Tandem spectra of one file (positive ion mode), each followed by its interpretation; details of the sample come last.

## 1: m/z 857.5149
265.0082 ... 4 / 283.0189 ... 100 [C6H13NaO9P+] / 575.5032 ... 24 / 597.4841 ... 4
Which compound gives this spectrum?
C43H79NaO13P+; most likely C43H79O13P as [M+Na]+. No structure assigned. tR 2632 s.

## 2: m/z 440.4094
283.2634 ... 11 [C18H35O2+] / 300.2896 ... 14 [C18H38NO2+] / 340.3210 ... 60 [C21H42NO2+] / 384.3469 ... 3 [C23H46NO3+] / 440.4100 ... 100 [C27H54NO3+ precursor]
What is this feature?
C27H54NO3+; most likely C27H53NO3 as [M+H]+. No structure assigned. tR 2675 s.
Chance of each structure for C27H53NO3 [M+H]+: CCCCCCCCCCCCCCCC(=O)OCCN1C(C)(C)CC(O)CC1(C)C (in silico): 20%; something else: 80%

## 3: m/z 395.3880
95.0853 ... 33 [C7H11+] / 97.1008 ... 44 [C7H13+] / 107.0854 ... 24 [C8H11+] / 109.1011 ... 100 [C8H13+] / 110.0039 ... 4 / 111.1168 ... 42 [C8H15+] / 112.0914 ... 5 / 113.0644 ... 5 / 113.0951 ... 5 [C7H13O+] / 115.0750 ... 15 [C6H11O2+] / 121.1012 ... 25 [C9H13+] / 123.1168 ... 55 [C9H15+] / 125.0962 ... 34 [C8H13O+] / 125.1323 ... 15 [C9H17+] / 127.1123 ... 7 [C8H15O+] / 135.1172 ... 13 [C10H15+] / 137.1326 ... 21 [C10H17+] / 139.1110 ... 5 [C9H15O+] / 149.1326 ... 60 [C11H17+] / 151.1482 ... 42 [C11H19+] / 163.1477 ... 15 [C12H19+] / 165.1642 ... 12 [C12H21+] / 167.1447 ... 5 / 177.1630 ... 11 [C13H21+] / 191.1791 ... 31 [C14H23+] / 193.1962 ... 5 / 197.7935 ... 4 / 205.1942 ... 6 [C15H25+] / 235.2419 ... 6 [C17H31+] / 273.9321 ... 5 / 319.3313 ... 7 / 337.3444 ... 5 / 339.1955 ... 18 / 345.3425 ... 7 / 377.3791 ... 12 [C26H49O+] / 395.3893 ... 81 [C26H51O2+ precursor]
Annotation?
Composition C26H51O2+; not identified further. tR 2677 s.

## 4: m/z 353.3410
90.0365 ... 6 / 95.0846 ... 13 [C7H11+] / 97.1008 ... 10 [C7H13+] / 109.1010 ... 24 [C8H13+] / 111.1164 ... 7 [C8H15+] / 115.0752 ... 6 [C6H11O2+] / 123.1173 ... 11 [C9H15+] / 125.1308 ... 6 / 235.2361 ... 5 / 251.1606 ... 6 / 285.2788 ... 100 [C18H37O2+] / 335.3310 ... 18 [C23H43O+] / 337.2115 ... 6 / 344.2122 ... 6
Identity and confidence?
C23H45O2+; most likely C23H44O2 as [M+H]+. No structure assigned. tR 2684 s.

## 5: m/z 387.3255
95.0852 ... 100 [C7H11+] / 97.1009 ... 47 [C7H13+] / 105.0697 ... 49 [C8H9+] / 109.1010 ... 72 [C8H13+] / 111.1167 ... 26 [C8H15+] / 121.0647 ... 17 [C8H9O+] / 123.1168 ... 40 [C9H15+] / 125.1322 ... 4 [C9H17+] / 137.1325 ... 20 [C10H17+] / 151.1480 ... 6 [C11H19+] / 165.1634 ... 3 / 249.2576 ... 9 [C18H33+] / 267.2680 ... 17 [C18H35O+] / 387.3230 ... 9 [C26H43O2+ precursor]
What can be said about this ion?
Composition C26H43O2+; not identified further. tR 2708 s.

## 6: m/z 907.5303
265.0087 ... 4 [C6H11NaO8P+] / 283.0192 ... 100 [C6H13NaO9P+] / 339.2896 ... 7 [C21H39O3+] / 625.5190 ... 13 / 647.5011 ... 17
What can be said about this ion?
C47H81NaO13P+; most likely C47H81O13P as [M+Na]+. No structure assigned. Likely class: Glycerophospholipids. tR 2732 s.

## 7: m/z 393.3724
95.0852 ... 39 [C7H11+] / 97.1009 ... 30 [C7H13+] / 109.1010 ... 58 [C8H13+] / 111.1166 ... 34 [C8H15+] / 113.0596 ... 12 [C6H9O2+] / 123.1167 ... 66 [C9H15+] / 137.1324 ... 77 [C10H17+] / 141.0910 ... 18 [C8H13O2+] / 151.1480 ... 37 [C11H19+] / 155.1064 ... 14 [C9H15O2+] / 161.1323 ... 11 [C12H17+] / 163.1480 ... 12 [C12H19+] / 165.1273 ... 19 [C11H17O+] / 165.1636 ... 33 [C12H21+] / 179.1431 ... 16 [C12H19O+] / 179.1792 ... 31 [C13H23+] / 183.1379 ... 62 [C11H19O2+] / 193.1585 ... 14 [C13H21O+] / 193.1951 ... 13 [C14H25+] / 197.1534 ... 21 [C12H21O2+] / 207.1742 ... 17 [C14H23O+] / 211.1696 ... 11 [C13H23O2+] / 221.1898 ... 15 [C15H25O+] / 221.2269 ... 10 [C16H29+] / 225.1841 ... 15 [C14H25O2+] / 235.2049 ... 12 [C16H27O+] / 239.2007 ... 13 [C15H27O2+] / 249.2213 ... 16 [C17H29O+] / 263.2373 ... 14 [C18H31O+] / 267.2313 ... 16 [C17H31O2+] / 291.2687 ... 17 [C20H35O+] / 309.2783 ... 13 [C20H37O2+] / 347.3666 ... 12 [C25H47+] / 357.3513 ... 21 [C26H45+] / 375.3616 ... 77 [C26H47O+] / 393.3731 ... 100 [C26H49O2+ precursor]
Best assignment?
Ion formula probably C26H49O2+. tR 2755 s.

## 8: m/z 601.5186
91.0540 ... 7 [C7H7+] / 93.0696 ... 19 [C7H9+] / 95.0853 ... 37 [C7H11+] / 97.1009 ... 9 [C7H13+] / 105.0696 ... 5 [C8H9+] / 107.0855 ... 16 [C8H11+] / 109.1011 ... 26 [C8H13+] / 111.1168 ... 4 [C8H15+] / 117.0700 ... 2 [C9H9+] / 119.0854 ... 7 [C9H11+] / 121.1011 ... 19 [C9H13+] / 123.1169 ... 12 [C9H15+] / 131.0856 ... 4 [C10H11+] / 133.1013 ... 7 [C10H13+] / 135.1170 ... 12 [C10H15+] / 137.1326 ... 7 [C10H17+] / 145.1010 ... 4 [C11H13+] / 147.1168 ... 5 [C11H15+] / 149.1325 ... 6 [C11H17+] / 151.1482 ... 4 [C11H19+] / 154.1203 ... 4 / 159.1169 ... 3 [C12H15+] / 161.1325 ... 6 [C12H17+] / 163.1482 ... 15 [C12H19+] / 165.1643 ... 2 [C12H21+] / 173.1326 ... 2 [C13H17+] / 175.1483 ... 3 [C13H19+] / 177.1642 ... 4 [C13H21+] / 189.1641 ... 3 [C14H21+] / 239.2371 ... 9 [C16H31O+] / 263.2378 ... 2 [C18H31O+] / 265.2519 ... 4 [C18H33O+] / 271.2412 ... 2 [C20H31+] / 289.2525 ... 6 [C20H33O+] / 339.2894 ... 5 [C21H39O3+] / 601.5192 ... 100 [C39H69O4+ precursor]
What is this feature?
C39H69O4+; most likely C39H70O5 as [M+H-H2O]+. No structure assigned. tR 2834 s.

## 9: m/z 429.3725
149.0963 ... 6 [C10H13O+] / 163.1121 ... 18 [C11H15O+] / 165.0913 ... 100 [C10H13O2+] / 175.1120 ... 6 [C12H15O+] / 177.0912 ... 8 [C11H13O2+] / 191.1069 ... 11 [C12H15O2+] / 201.1278 ... 3 / 205.1226 ... 15 [C13H17O2+] / 219.1383 ... 11 [C14H19O2+] / 233.1540 ... 6 [C15H21O2+] / 247.1696 ... 4 [C16H23O2+] / 261.1854 ... 3 / 275.2008 ... 4 [C18H27O2+] / 289.2165 ... 5 [C19H29O2+] / 303.2323 ... 5 [C20H31O2+] / 317.2477 ... 4 / 401.3421 ... 6 [C27H45O2+] / 411.3625 ... 4 [C29H47O+] / 429.3730 ... 57 [C29H49O2+ precursor]
Identity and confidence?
Composition C29H49O2+; not identified further. tR 2839 s.

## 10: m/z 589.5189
91.0540 ... 5 [C7H7+] / 93.0695 ... 35 [C7H9+] / 95.0852 ... 100 [C7H11+] / 97.0644 ... 4 [C6H9O+] / 97.1009 ... 47 [C7H13+] / 107.0853 ... 34 [C8H11+] / 109.1010 ... 56 [C8H13+] / 111.0801 ... 7 [C7H11O+] / 111.1166 ... 24 [C8H15+] / 121.1010 ... 82 [C9H13+] / 123.1166 ... 21 [C9H15+] / 135.1169 ... 66 [C10H15+] / 137.1327 ... 8 [C10H17+] / 139.1119 ... 4 / 149.1324 ... 28 [C11H17+] / 151.1481 ... 8 [C11H19+] / 153.1273 ... 8 [C10H17O+] / 163.1483 ... 9 [C12H19+] / 165.1629 ... 4 [C12H21+] / 167.1439 ... 5 [C11H19O+] / 177.1640 ... 4 [C13H21+] / 191.1804 ... 4 / 233.2260 ... 6 [C17H29+] / 247.2410 ... 5 [C18H31+] / 251.2373 ... 9 [C17H31O+] / 265.2538 ... 8 / 589.5208 ... 18 [C38H69O4+ precursor]
What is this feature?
C38H69O4+; most likely C38H70O5 as [M+H-H2O]+. No structure assigned. tR 2842 s.

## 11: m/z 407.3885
95.0853 ... 53 [C7H11+] / 97.1009 ... 24 [C7H13+] / 107.0858 ... 9 [C8H11+] / 109.0645 ... 18 [C7H9O+] / 109.1010 ... 90 [C8H13+] / 111.0802 ... 20 [C7H11O+] / 111.1167 ... 31 [C8H15+] / 113.0595 ... 100 [C6H9O2+] / 121.1012 ... 8 [C9H13+] / 123.0804 ... 32 [C8H11O+] / 123.1168 ... 92 [C9H15+] / 125.1326 ... 10 [C9H17+] / 127.0752 ... 25 [C7H11O2+] / 135.1169 ... 10 [C10H15+] / 137.0957 ... 34 [C9H13O+] / 137.1325 ... 66 [C10H17+] / 141.0910 ... 17 [C8H13O2+] / 149.1325 ... 11 [C11H17+] / 151.1118 ... 23 [C10H15O+] / 151.1480 ... 56 [C11H19+] / 155.1066 ... 42 [C9H15O2+] / 165.1271 ... 21 [C11H17O+] / 165.1635 ... 24 [C12H21+] / 169.1226 ... 21 [C10H17O2+] / 179.1433 ... 25 [C12H19O+] / 179.1797 ... 11 [C13H23+] / 183.1382 ... 13 [C11H19O2+] / 193.1588 ... 11 [C13H21O+] / 193.1949 ... 17 [C14H25+] / 197.1537 ... 16 [C12H21O2+] / 207.1746 ... 10 [C14H23O+] / 221.1910 ... 9 / 249.2221 ... 10 [C17H29O+] / 361.3873 ... 9 / 389.3783 ... 12 [C27H49O+] / 407.3918 ... 25 [C27H51O2+ precursor]
Identity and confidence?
Composition C27H51O2+; not identified further. tR 2850 s.

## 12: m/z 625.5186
91.0539 ... 34 [C7H7+] / 93.0697 ... 27 [C7H9+] / 95.0853 ... 51 [C7H11+] / 97.0646 ... 9 [C6H9O+] / 97.1009 ... 16 [C7H13+] / 105.0697 ... 27 [C8H9+] / 107.0854 ... 19 [C8H11+] / 109.1012 ... 28 [C8H13+] / 111.1169 ... 8 [C8H15+] / 117.0699 ... 20 [C9H9+] / 119.0855 ... 33 [C9H11+] / 121.1011 ... 24 [C9H13+] / 123.1168 ... 15 [C9H15+] / 129.0699 ... 7 [C10H9+] / 131.0855 ... 30 [C10H11+] / 133.1012 ... 21 [C10H13+] / 135.1170 ... 19 [C10H15+] / 137.1326 ... 5 [C10H17+] / 143.0859 ... 7 [C11H11+] / 145.1013 ... 21 [C11H13+] / 147.1168 ... 12 [C11H15+] / 149.1326 ... 8 [C11H17+] / 157.1011 ... 7 [C12H13+] / 159.1168 ... 17 [C12H15+] / 161.1324 ... 8 [C12H17+] / 171.1168 ... 7 [C13H15+] / 173.1324 ... 8 [C13H17+] / 185.1326 ... 7 [C14H17+] / 201.1641 ... 13 [C15H21+] / 203.1796 ... 11 [C15H23+] / 247.2418 ... 6 [C18H31+] / 267.2690 ... 6 [C18H35O+] / 339.2894 ... 33 [C21H39O3+] / 341.3050 ... 100 [C21H41O3+] / 395.3145 ... 11 [C24H43O4+] / 625.5186 ... 66 [C41H69O4+ precursor]
What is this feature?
C41H69O4+; most likely C41H70O5 as [M+H-H2O]+. No structure assigned. Likely class: Glycerolipids. tR 2862 s.

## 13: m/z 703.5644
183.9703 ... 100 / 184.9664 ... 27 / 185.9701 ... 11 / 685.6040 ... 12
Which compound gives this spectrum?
No confident match or formula. tR 2904 s.

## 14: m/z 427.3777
121.1011 ... 15 [C9H13+] / 139.1118 ... 44 [C9H15O+] / 149.0962 ... 4 [C10H13O+] / 157.1224 ... 4 / 167.1067 ... 4 / 185.1173 ... 100 [C10H17O3+] / 203.1279 ... 57 [C10H19O4+] / 368.3891 ... 3 / 369.3924 ... 4 / 408.4203 ... 5 / 409.4232 ... 8
Which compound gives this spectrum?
C26H51O4+; most likely C26H50O4 as [M+H]+. No structure assigned. Likely class: Fatty Acyls. tR 2915 s.
Chance of each structure for C26H50O4 [M+H]+: bis (2ethylhexyl) sebacate, CCCCC(CC)COC(=O)CCCCCCCCC(=O)OCC(CC)CCCC: 22%; Dioctyl sebacate, CCCCCCCCOC(=O)CCCCCCCCC(=O)OCCCCCCCC: 9%; something else: 69%

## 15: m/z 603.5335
91.0536 ... 3 / 93.0696 ... 25 [C7H9+] / 95.0852 ... 100 [C7H11+] / 97.0647 ... 4 / 97.1009 ... 51 [C7H13+] / 99.0805 ... 3 / 107.0854 ... 26 [C8H11+] / 109.1010 ... 62 [C8H13+] / 111.0802 ... 5 [C7H11O+] / 111.1167 ... 20 [C8H15+] / 113.0959 ... 6 [C7H13O+] / 121.1011 ... 59 [C9H13+] / 123.1168 ... 25 [C9H15+] / 135.1169 ... 52 [C10H15+] / 137.1326 ... 9 [C10H17+] / 149.1325 ... 27 [C11H17+] / 151.1480 ... 9 [C11H19+] / 163.1481 ... 13 [C12H19+] / 165.1640 ... 8 [C12H21+] / 177.1643 ... 5 [C13H21+] / 191.1794 ... 4 / 247.2420 ... 15 [C18H31+] / 265.2526 ... 28 [C18H33O+] / 603.5345 ... 24 [C39H71O4+ precursor]
Identity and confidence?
C39H71O4+; most likely C39H72O5 as [M+H-H2O]+. No structure assigned. Likely class: Glycerolipids. tR 2965 s.

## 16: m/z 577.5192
93.0696 ... 4 [C7H9+] / 95.0852 ... 27 [C7H11+] / 97.1009 ... 13 [C7H13+] / 99.0802 ... 2 [C6H11O+] / 107.0854 ... 3 [C8H11+] / 109.1010 ... 19 [C8H13+] / 111.0802 ... 2 [C7H11O+] / 111.1166 ... 7 [C8H15+] / 121.1010 ... 16 [C9H13+] / 123.1168 ... 13 [C9H15+] / 125.0960 ... 4 [C8H13O+] / 125.1324 ... 2 [C9H17+] / 135.1168 ... 18 [C10H15+] / 137.1325 ... 9 [C10H17+] / 139.1117 ... 5 [C9H15O+] / 149.1325 ... 7 [C11H17+] / 151.1481 ... 3 [C11H19+] / 153.1278 ... 1 / 163.1482 ... 2 [C12H19+] / 165.1640 ... 1 [C12H21+] / 177.1639 ... 1 [C13H21+] / 219.2109 ... 11 [C16H27+] / 237.2214 ... 10 [C16H29O+] / 239.2366 ... 3 [C16H31O+] / 247.2425 ... 1 [C18H31+] / 249.2581 ... 2 [C18H33+] / 265.2527 ... 3 [C18H33O+] / 267.2683 ... 5 [C18H35O+] / 341.3040 ... 1 [C21H41O3+] / 465.2594 ... 2 / 577.5182 ... 100 [C37H69O4+ precursor]
What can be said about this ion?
Composition C37H69O4+; not identified further. tR 2986 s.

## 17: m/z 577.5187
93.0696 ... 19 [C7H9+] / 95.0853 ... 100 [C7H11+] / 97.1010 ... 46 [C7H13+] / 107.0855 ... 19 [C8H11+] / 109.1011 ... 67 [C8H13+] / 111.0803 ... 11 [C7H11O+] / 111.1169 ... 20 [C8H15+] / 121.1011 ... 57 [C9H13+] / 123.1168 ... 35 [C9H15+] / 125.0962 ... 5 [C8H13O+] / 125.1322 ... 4 / 127.1117 ... 3 / 135.1169 ... 49 [C10H15+] / 137.1323 ... 14 [C10H17+] / 139.1123 ... 4 [C9H15O+] / 149.1324 ... 18 [C11H17+] / 151.1482 ... 6 [C11H19+] / 153.1282 ... 4 [C10H17O+] / 163.1477 ... 6 [C12H19+] / 177.1627 ... 3 / 219.2108 ... 11 [C16H27+] / 237.2209 ... 5 [C16H29O+] / 239.2377 ... 5 [C16H31O+] / 247.2424 ... 6 [C18H31+] / 264.2697 ... 8 / 265.2533 ... 8 [C18H33O+] / 341.3059 ... 5 [C21H41O3+] / 577.5212 ... 32 [C37H69O4+ precursor]
Identity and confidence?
Composition C37H69O4+; not identified further. Likely class: Glycerolipids. tR 3116 s.

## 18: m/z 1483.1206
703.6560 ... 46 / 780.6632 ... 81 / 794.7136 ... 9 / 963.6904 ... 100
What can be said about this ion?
Not annotated. tR 3132 s.

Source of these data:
Organism: Homo sapiens
Mass spectrometer: LTQ Orbitrap Velos
Preparation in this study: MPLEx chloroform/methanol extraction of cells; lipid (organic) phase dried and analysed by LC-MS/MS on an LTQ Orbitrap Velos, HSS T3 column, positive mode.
Sample: time: 48 h; method: lipidomics LC-MS/MS, positive mode, HSS T3, LTQ Orbitrap Velos; material: primary lung fibroblasts; treatment: mock infection (no virus)
Study: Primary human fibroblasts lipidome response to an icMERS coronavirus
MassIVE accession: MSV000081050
